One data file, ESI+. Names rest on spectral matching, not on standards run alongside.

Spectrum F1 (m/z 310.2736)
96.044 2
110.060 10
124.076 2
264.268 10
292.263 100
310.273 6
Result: Composition C19H36NO2+; not identified further. Retention 423 s.
Annotated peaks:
310.273: precursor
292.263: C19H34NO+ (loss of H2O)
264.268: C18H34N+ (loss of CH2O2)
110.060: C6H8NO+

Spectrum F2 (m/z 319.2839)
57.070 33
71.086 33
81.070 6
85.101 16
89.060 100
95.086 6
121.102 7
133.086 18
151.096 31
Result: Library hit: Triethylene Glycol Monododecyl Ether; C18H38O4; [M+H]+; CCCCCCCCCCCCOCCOCCOCCO. Branching and double-bond position are not determined by this spectrum. Retention 433 s.
Annotated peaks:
151.096: C6H15O4+ (loss of C12H24)
85.101: C6H13+
71.086: C5H11+
57.070: C4H9+

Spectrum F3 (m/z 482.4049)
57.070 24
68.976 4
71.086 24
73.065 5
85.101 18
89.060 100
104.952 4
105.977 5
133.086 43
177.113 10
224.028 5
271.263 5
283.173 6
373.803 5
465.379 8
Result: C25H56NO7+; most likely C25H52O7 as [M+NH4]+. No structure assigned. Likely class: Organooxygen compounds. Retention 452 s.
Annotated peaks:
465.379: C25H53O7+ (loss of NH3)
85.101: C6H13+
73.065: C4H9O+
71.086: C5H11+
57.070: C4H9+
Ranked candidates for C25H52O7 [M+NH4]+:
CCCCCCCCCCCCCOCCOCCOCCOCCOCCOCCO, p=0.30
CC(C)CCCCCCCCCCOCCOCCOCCOCCOCCOCCO, p=0.11
something else, p=0.59

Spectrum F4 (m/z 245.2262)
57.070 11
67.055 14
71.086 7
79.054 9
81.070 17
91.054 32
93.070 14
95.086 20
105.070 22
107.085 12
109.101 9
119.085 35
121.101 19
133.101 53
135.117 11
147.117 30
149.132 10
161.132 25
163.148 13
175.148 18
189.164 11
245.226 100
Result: Composition C18H29+; not identified further. Retention 432 s.
Annotated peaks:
245.226: precursor
189.164: C14H21+ (loss of C4H8)
175.148: C13H19+ (loss of C5H10)
163.148: C12H19+ (loss of C6H10)
161.132: C12H17+ (loss of C6H12)
149.132: C11H17+ (loss of C7H12)
147.117: C11H15+ (loss of C7H14)
135.117: C10H15+ (loss of C8H14)
133.101: C10H13+ (loss of C8H16)
121.101: C9H13+ (loss of C9H16)
119.085: C9H11+ (loss of C9H18)
109.101: C8H13+ (loss of C10H16)
107.085: C8H11+ (loss of C10H18)
105.070: C8H9+ (loss of C10H20)
95.086: C7H11+ (loss of C11H18)
93.070: C7H9+ (loss of C11H20)
91.054: C7H7+ (loss of C11H22)
81.070: C6H9+ (loss of C12H20)
79.054: C6H7+ (loss of C12H22)
71.086: C5H11+ (loss of C13H18)
67.055: C5H7+ (loss of C13H22)
57.070: C4H9+ (loss of C14H20)

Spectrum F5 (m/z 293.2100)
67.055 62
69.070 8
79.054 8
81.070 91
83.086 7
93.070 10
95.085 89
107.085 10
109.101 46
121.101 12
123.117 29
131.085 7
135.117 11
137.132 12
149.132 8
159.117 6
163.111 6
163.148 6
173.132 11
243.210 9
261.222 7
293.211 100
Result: Composition C18H29O3+; not identified further. Likely class: Fatty Acyls. Retention 438 s.
Annotated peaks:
293.211: precursor
173.132: C13H17+ (loss of C5H12O3)
163.148: C12H19+ (loss of C6H10O3)
163.111: C11H15O+ (loss of C7H14O2)
159.117: C12H15+ (loss of C6H14O3)
149.132: C11H17+ (loss of C7H12O3)
137.132: C10H17+ (loss of C8H12O3)
135.117: C10H15+ (loss of C8H14O3)
131.085: C10H11+ (loss of C8H18O3)
123.117: C9H15+ (loss of C9H14O3)
121.101: C9H13+ (loss of C9H16O3)
109.101: C8H13+ (loss of C10H16O3)
107.085: C8H11+ (loss of C10H18O3)
95.085: C7H11+ (loss of C11H18O3)
93.070: C7H9+
83.086: C6H11+
81.070: C6H9+
79.054: C6H7+
69.070: C5H9+
67.055: C5H7+

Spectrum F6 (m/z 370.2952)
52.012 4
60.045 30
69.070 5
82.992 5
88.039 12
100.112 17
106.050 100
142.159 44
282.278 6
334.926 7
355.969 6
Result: Composition C21H40NO4+; not identified further. Likely class: Carboxylic acids and derivatives. Retention 436 s.
Annotated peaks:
142.159: C9H20N+
106.050: C3H8NO3+
100.112: C6H14N+
88.039: C3H6NO2+
69.070: C5H9+
60.045: C2H6NO+

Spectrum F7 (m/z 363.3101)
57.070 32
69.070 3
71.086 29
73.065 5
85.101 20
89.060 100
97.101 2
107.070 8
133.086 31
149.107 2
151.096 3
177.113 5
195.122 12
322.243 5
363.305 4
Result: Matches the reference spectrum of 3,6,9,12-Tetraoxatetracosan-1-ol. Formula C20H42O5, ion [M+H]+, structure CCCCCCCCCCCCOCCOCCOCCOCCO. The spectrum does not place double bonds or branches. Retention 431 s.
Annotated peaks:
195.122: C8H19O5+ (loss of C12H24)
151.096: C6H15O4+
107.070: C4H11O3+
97.101: C7H13+
85.101: C6H13+
73.065: C4H9O+
71.086: C5H11+
69.070: C5H9+
57.070: C4H9+

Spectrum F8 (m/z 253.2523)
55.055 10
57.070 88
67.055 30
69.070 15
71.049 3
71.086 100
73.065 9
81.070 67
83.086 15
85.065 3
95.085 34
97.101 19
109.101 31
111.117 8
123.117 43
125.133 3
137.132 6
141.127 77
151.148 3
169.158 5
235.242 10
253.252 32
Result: Composition C17H33O+; not identified further. Likely class: Fatty Acyls. Retention 433 s.
Annotated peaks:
253.252: precursor
235.242: C17H31+ (loss of H2O)
169.158: C11H21O+ (loss of C6H12)
141.127: C9H17O+ (loss of C8H16)
137.132: C10H17+ (loss of C7H16O)
123.117: C9H15+ (loss of C8H18O)
111.117: C8H15+ (loss of C9H18O)
109.101: C8H13+ (loss of C9H20O)
97.101: C7H13+ (loss of C10H20O)
95.085: C7H11+ (loss of C10H22O)
83.086: C6H11+ (loss of C11H22O)
81.070: C6H9+ (loss of C11H24O)
73.065: C4H9O+ (loss of C13H24)
71.086: C5H11+ (loss of C12H22O)
69.070: C5H9+ (loss of C12H24O)
67.055: C5H7+ (loss of C12H26O)
57.070: C4H9+ (loss of C13H24O)
55.055: C4H7+ (loss of C13H26O)

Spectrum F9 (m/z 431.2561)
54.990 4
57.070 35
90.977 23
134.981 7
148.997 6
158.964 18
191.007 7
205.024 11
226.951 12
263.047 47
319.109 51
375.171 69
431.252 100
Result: No confident match or formula. Retention 442 s.

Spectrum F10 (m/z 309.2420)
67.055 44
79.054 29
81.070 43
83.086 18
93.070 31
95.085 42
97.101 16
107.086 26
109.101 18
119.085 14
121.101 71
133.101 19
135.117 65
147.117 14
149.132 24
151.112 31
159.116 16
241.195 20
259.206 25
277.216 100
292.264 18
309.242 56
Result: Composition C19H33O3+; not identified further. Likely class: Fatty Acyls. Retention 427 s.
Annotated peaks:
309.242: precursor
277.216: C18H29O2+ (loss of CH4O)
259.206: C18H27O+ (loss of CH6O2)
241.195: C18H25+ (loss of CH8O3)
159.116: C12H15+ (loss of C7H18O3)
151.112: C10H15O+ (loss of C9H18O2)
149.132: C11H17+ (loss of C8H16O3)
147.117: C11H15+ (loss of C8H18O3)
135.117: C10H15+ (loss of C9H18O3)
133.101: C10H13+ (loss of C9H20O3)
121.101: C9H13+ (loss of C10H20O3)
119.085: C9H11+ (loss of C10H22O3)
109.101: C8H13+
107.086: C8H11+
97.101: C7H13+
95.085: C7H11+
93.070: C7H9+
83.086: C6H11+
81.070: C6H9+
79.054: C6H7+
67.055: C5H7+

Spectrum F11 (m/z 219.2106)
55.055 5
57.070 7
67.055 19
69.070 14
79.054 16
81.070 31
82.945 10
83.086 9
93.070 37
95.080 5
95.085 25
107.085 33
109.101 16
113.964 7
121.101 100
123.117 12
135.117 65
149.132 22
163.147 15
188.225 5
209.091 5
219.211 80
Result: Composition C16H27+; not identified further. Retention 434 s.
Annotated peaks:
219.211: precursor
163.147: C12H19+ (loss of C4H8)
149.132: C11H17+ (loss of C5H10)
135.117: C10H15+ (loss of C6H12)
123.117: C9H15+ (loss of C7H12)
121.101: C9H13+ (loss of C7H14)
109.101: C8H13+ (loss of C8H14)
107.085: C8H11+ (loss of C8H16)
95.085: C7H11+ (loss of C9H16)
93.070: C7H9+ (loss of C9H18)
83.086: C6H11+ (loss of C10H16)
81.070: C6H9+ (loss of C10H18)
79.054: C6H7+ (loss of C10H20)
69.070: C5H9+ (loss of C11H18)
67.055: C5H7+ (loss of C11H20)
57.070: C4H9+ (loss of C12H18)
55.055: C4H7+ (loss of C12H20)

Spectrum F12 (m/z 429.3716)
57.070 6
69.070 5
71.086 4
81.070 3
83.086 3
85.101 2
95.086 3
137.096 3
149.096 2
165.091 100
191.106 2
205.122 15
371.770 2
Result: Composition C29H49O2+; not identified further. Retention 431 s.
Annotated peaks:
205.122: C13H17O2+
165.091: C10H13O2+
69.070: C5H9+
57.070: C4H9+
Ranked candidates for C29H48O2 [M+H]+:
Cc1c(C)c2c(c(C)c1O)CCC(C)(C=CCC(C)CCCC(C)CCCC(C)C)O2, p=0.26
something else, p=0.74

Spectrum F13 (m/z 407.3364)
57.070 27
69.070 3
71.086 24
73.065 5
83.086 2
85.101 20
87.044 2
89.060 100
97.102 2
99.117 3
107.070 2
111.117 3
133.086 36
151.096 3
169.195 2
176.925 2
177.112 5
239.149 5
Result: Neutral formula C22H46O6 ([M+H]+); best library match Laureth-5, SMILES CCCCCCCCCCCCOCCOCCOCCOCCOCCO. Chain, branch and double-bond positions are not determined. Belongs to Organic oxygen compounds > Organooxygen compounds. Retention 430 s.
Annotated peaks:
239.149: C10H23O6+ (loss of C12H24)
169.195: C12H25+
151.096: C6H15O4+
111.117: C8H15+
99.117: C7H15+
97.102: C7H13+
87.044: C4H7O2+
85.101: C6H13+
83.086: C6H11+
73.065: C4H9O+
71.086: C5H11+
69.070: C5H9+
57.070: C4H9+

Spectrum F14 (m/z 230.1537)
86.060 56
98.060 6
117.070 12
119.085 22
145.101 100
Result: Composition C15H20NO+; not identified further. Retention 443 s.
Annotated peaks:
145.101: C11H13+ (loss of C4H7NO)
119.085: C9H11+ (loss of C6H9NO)
117.070: C9H9+ (loss of C6H11NO)
98.060: C5H8NO+ (loss of C10H12)
86.060: C4H8NO+ (loss of C11H12)

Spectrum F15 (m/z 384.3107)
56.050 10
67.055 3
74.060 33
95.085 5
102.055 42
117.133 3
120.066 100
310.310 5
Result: Lipid FA 18:1 amide of threonine (C22H41NO4, [M+H]+), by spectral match. Compound class: N-acyl amide. Retention 444 s.
Annotated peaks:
120.066: C4H10NO3+
102.055: C4H8NO2+
95.085: C7H11+
74.060: C3H8NO+
67.055: C5H7+
56.050: C3H6N+

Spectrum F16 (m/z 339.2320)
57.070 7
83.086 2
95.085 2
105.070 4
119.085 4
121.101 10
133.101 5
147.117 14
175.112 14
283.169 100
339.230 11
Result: Composition C23H31O2+; not identified further. Retention 446 s.
Annotated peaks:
339.230: precursor
283.169: C19H23O2+ (loss of C4H8)
175.112: C12H15O+ (loss of C11H16O)
147.117: C11H15+ (loss of C12H16O2)
133.101: C10H13+
121.101: C9H13+
119.085: C9H11+
57.070: C4H9+

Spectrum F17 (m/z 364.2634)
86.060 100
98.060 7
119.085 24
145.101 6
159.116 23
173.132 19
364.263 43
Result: Composition C25H34NO+; not identified further. Retention 440 s.
Annotated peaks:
364.263: precursor
173.132: C13H17+ (loss of C12H17NO)
159.116: C12H15+
145.101: C11H13+
119.085: C9H11+
98.060: C5H8NO+
86.060: C4H8NO+

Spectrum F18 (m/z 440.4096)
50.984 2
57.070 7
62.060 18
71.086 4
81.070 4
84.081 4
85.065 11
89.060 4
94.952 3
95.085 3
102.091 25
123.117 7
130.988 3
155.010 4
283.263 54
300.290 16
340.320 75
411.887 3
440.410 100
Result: C27H54NO3+; most likely C27H53NO3 as [M+H]+. No structure assigned. Likely class: Fatty Acyls. Retention 437 s.
Annotated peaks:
440.410: precursor
340.320: C21H42NO2+ (loss of C6H12O)
300.290: C18H38NO2+ (loss of C9H16O)
283.263: C18H35O2+ (loss of C9H19NO)
123.117: C9H15+
102.091: C5H12NO+
85.065: C5H9O+
84.081: C5H10N+
81.070: C6H9+
71.086: C5H11+
62.060: C2H8NO+
57.070: C4H9+
Ranked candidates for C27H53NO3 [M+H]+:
CCCCCCCCCCCCCCCC(=O)OCCN1C(C)(C)CC(O)CC1(C)C (in silico), p=0.20
something else, p=0.80

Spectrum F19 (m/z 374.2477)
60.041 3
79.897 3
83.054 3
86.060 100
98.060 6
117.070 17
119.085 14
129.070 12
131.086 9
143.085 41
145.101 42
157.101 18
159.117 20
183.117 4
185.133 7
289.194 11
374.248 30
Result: Composition C26H32NO+; not identified further. Retention 429 s.
Annotated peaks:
374.248: precursor
289.194: C22H25+ (loss of C4H7NO)
185.133: C14H17+ (loss of C12H15NO)
159.117: C12H15+
157.101: C12H13+
145.101: C11H13+
143.085: C11H11+
131.086: C10H11+
129.070: C10H9+
119.085: C9H11+
117.070: C9H9+
98.060: C5H8NO+
86.060: C4H8NO+

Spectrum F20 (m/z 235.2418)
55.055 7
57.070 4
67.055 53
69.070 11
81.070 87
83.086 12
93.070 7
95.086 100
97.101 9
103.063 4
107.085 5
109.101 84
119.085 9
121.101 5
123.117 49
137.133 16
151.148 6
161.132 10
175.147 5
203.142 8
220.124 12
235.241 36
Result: Composition C17H31+; not identified further. Retention 433 s.
Annotated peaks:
235.241: precursor
151.148: C11H19+ (loss of C6H12)
137.133: C10H17+ (loss of C7H14)
123.117: C9H15+ (loss of C8H16)
121.101: C9H13+ (loss of C8H18)
109.101: C8H13+ (loss of C9H18)
107.085: C8H11+ (loss of C9H20)
97.101: C7H13+ (loss of C10H18)
95.086: C7H11+ (loss of C10H20)
93.070: C7H9+ (loss of C10H22)
83.086: C6H11+ (loss of C11H20)
81.070: C6H9+ (loss of C11H22)
69.070: C5H9+ (loss of C12H22)
67.055: C5H7+ (loss of C12H24)
57.070: C4H9+ (loss of C13H22)
55.055: C4H7+ (loss of C13H24)
Ranked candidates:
heptadeca-8,10-dien-7-ol, CCCCCCC=CC=CC(O)CCCCCC as [M+H-H2O]+, p=0.10
heptadeca-9,11-dien-8-ol, CCCCCC=CC=CC(O)CCCCCCC as [M+H-H2O]+, p=0.10
heptadeca-7,9-dien-6-ol, CCCCCCCC=CC=CC(O)CCCCC as [M+H-H2O]+, p=0.10
3Z,6Z,9Z-Heptadecatriene, CCC=CCC=CCC=CCCCCCCC as [M+H]+, p=0.08
something else, p=0.62

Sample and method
Source given for the study: environmental samples
Acquired on: Q Exactive
Method: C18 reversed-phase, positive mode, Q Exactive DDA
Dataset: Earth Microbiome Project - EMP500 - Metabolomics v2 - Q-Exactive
